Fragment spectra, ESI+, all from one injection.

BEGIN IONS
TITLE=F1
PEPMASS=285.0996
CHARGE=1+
50.9416 27
56.9650 79
127.1278 31
198.0318 168 C10H9KNO+ (loss of C4H9NO)
209.8734 36
226.0261 699 C11H9KNO2+ (loss of C3H9N)
285.0997 999 C14H18KN2O2+ (precursor)
END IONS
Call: The ion is C14H18KN2O2+. This ion alone may not settle the call. It comes off at 5.0 min.

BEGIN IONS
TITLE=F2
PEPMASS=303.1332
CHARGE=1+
53.0388 130 C4H5+
56.9650 262
90.9766 242
95.0492 245 C6H7O+
198.0916 111 C13H12NO+ (loss of C3H7NO3)
228.0887 726 C13H12N2O2+•
229.0933 116
243.1128 499 C14H15N2O2+ (loss of C2H4O2)
285.1231 999 C16H17N2O3+ (loss of H2O)
303.1348 771 C16H19N2O4+ (precursor)
END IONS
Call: Ion C16H19N2O4+, likely [M+H]+ of C16H18N2O4; structure open. It comes off at 5.5 min.

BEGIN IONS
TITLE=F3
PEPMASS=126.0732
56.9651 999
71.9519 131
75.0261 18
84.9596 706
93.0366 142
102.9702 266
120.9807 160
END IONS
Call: No confident match or formula. It comes off at 7.3 min.

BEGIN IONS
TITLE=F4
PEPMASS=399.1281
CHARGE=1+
65.0388 89 C5H5+
91.9213 110
91.9264 80
141.0181 317 C6H5O4+
181.0857 999 C10H13O3+
182.0898 85
223.0948 74
224.0942 80
241.1071 81 C12H17O5+ (loss of C6H6O5)
381.1183 158 C18H21O9+ (loss of H2O)
END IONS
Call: The ion is C18H23O10+. It comes off at 7.6 min.

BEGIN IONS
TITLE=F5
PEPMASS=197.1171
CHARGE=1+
55.0182 368 C3H3O+ (loss of C8H14O2)
55.0545 999 C4H7+ (loss of C7H10O3)
57.0703 133 C4H9+ (loss of C7H8O3)
67.0544 546 C5H7+ (loss of C6H10O3)
69.0699 211 C5H9+ (loss of C6H8O3)
79.0543 193 C6H7+ (loss of C5H10O3)
81.0700 375 C6H9+ (loss of C5H8O3)
83.0856 204 C6H11+ (loss of C5H6O3)
84.0444 190
95.0854 424 C7H11+ (loss of C4H6O3)
END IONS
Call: The ion is C11H17O3+. It comes off at 8.0 min.

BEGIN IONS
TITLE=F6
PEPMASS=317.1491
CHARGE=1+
51.0233 59 C4H3+
65.0387 56 C5H5+
115.0540 90 C9H7+
210.0918 69 C14H12NO+ (loss of C3H9NO3)
212.1287 61 C11H18NO3+ (loss of C6H3NO)
225.1020 59 C14H13N2O+ (loss of C3H8O3)
227.1167 65 C14H15N2O+ (loss of C3H6O3)
271.1442 105 C16H19N2O2+ (loss of CH2O2)
299.1389 999 C17H19N2O3+ (loss of H2O)
300.1425 170
END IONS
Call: Ion C17H21N2O4+, likely [M+H]+ of C17H20N2O4; structure open. It comes off at 8.2 min.

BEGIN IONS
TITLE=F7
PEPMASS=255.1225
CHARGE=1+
50.0155 130 C4H2+•
51.0233 313 C4H3+
53.0390 176 C4H5+
56.9652 192
95.0492 277 C6H7O+ (loss of C7H12O4)
135.0804 504 C9H11O+ (loss of C4H8O4)
158.0266 139
195.1017 999 C11H15O3+ (loss of C2H4O2)
196.1049 125
237.1121 128 C13H17O4+ (loss of H2O)
END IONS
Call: Ion C13H19O5+, likely [M+H]+ of C13H18O5; structure open. It comes off at 8.3 min.
Possible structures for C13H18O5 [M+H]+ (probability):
- 3,4-dimethyl-5-carboxyethyl-2-furanbutanoic acid, Cc1c(CCCC(=O)O)oc(CCC(=O)O)c1C (0.47)
- 4-methyl-5-carboxyethyl-2-furanpentanoic acid, Cc1cc(CCCCC(=O)O)oc1CCC(=O)O (0.13)
- not listed (0.40)

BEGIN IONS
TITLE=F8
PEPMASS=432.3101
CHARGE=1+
67.0543 94 C5H7+
76.0395 104 C2H6NO2+
79.0543 144 C6H7+
91.0541 355 C7H7+
93.0696 88 C7H9+
320.6723 82
339.2688 133 C24H35O+ (loss of C2H7NO3)
414.2999 999 C26H40NO3+ (loss of H2O)
415.3027 119
432.3112 92 C26H42NO4+ (precursor)
END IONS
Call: The ion is C26H42NO4+. It comes off at 8.5 min.

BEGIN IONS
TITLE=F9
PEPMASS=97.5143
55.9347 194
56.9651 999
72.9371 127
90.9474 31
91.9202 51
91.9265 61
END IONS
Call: Unassigned. It comes off at 9.2 min.

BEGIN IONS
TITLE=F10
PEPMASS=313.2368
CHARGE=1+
53.0025 292
55.0546 320 C4H7+
57.0702 368 C4H9+
67.0543 328 C5H7+
69.0699 299 C5H9+
81.0698 296 C6H9+
85.1012 576 C6H13+
113.0960 754 C7H13O+
277.2167 330 C18H29O2+ (loss of 2 H2O)
295.2266 999 C18H31O3+ (loss of H2O)
END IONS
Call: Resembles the [M+H-H2O]+ spectrum of FA 18:1;O2 (m/z 297.2424); the precursor differs by +O. (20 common, 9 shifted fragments) Ion formula C18H33O4+. The scaffold is a hypothesis. It comes off at 9.5 min.

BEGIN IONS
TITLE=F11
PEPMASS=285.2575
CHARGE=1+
55.0546 287 C4H7+
65.0388 264 C5H5+
67.0544 296 C5H7+
81.0699 526 C6H9+
93.0698 233 C7H9+ (loss of C14H24)
95.0855 593 C7H11+ (loss of C14H22)
107.0855 136 C8H11+ (loss of C13H22)
109.1010 261 C8H13+ (loss of C13H20)
149.1323 268 C11H17+ (loss of C10H16)
285.2580 999 C21H33+ (precursor)
END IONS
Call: The ion is C21H33+. It comes off at 9.5 min.

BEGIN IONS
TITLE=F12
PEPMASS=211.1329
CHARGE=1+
50.0155 380 C4H2+•
51.0233 534 C4H3+ (loss of C8H16O3)
53.0390 519 C4H5+ (loss of C8H14O3)
67.0544 334 C5H7+ (loss of C7H12O3)
70.0652 261
81.0699 278 C6H9+ (loss of C6H10O3)
91.0541 234 C7H7+ (loss of C5H12O3)
95.0491 999 C6H7O+ (loss of C6H12O2)
141.0002 449
147.1170 309 C11H15+ (loss of CH2O2 + H2O)
END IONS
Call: The ion is best explained as C12H19O3+. It comes off at 10.1 min.

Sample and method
Species: Homo sapiens
MS platform: Q Exactive
Study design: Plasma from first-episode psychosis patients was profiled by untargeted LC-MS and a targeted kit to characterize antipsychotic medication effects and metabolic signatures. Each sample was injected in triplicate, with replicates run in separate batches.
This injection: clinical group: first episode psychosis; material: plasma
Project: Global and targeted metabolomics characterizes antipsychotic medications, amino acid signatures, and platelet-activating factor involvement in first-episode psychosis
